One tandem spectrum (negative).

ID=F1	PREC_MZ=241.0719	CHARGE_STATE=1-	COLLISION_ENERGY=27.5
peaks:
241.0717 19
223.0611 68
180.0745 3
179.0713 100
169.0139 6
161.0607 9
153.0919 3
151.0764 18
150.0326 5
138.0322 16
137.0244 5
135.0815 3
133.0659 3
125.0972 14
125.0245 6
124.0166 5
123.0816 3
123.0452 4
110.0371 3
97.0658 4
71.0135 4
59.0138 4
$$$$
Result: Fragment formulas: 223.0611 C11H11O5-, 179.0713 C10H11O3-. Likely formula C11H14O6 ([M-H]-, ion C11H13O6-). Estimated probability 0.99.

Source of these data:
Source given for the study: Ardisia japonica
Acquired on: Q Exactive
Title: Reference metabolome of Ardisia japonica, several tissues, redundant spectra removed
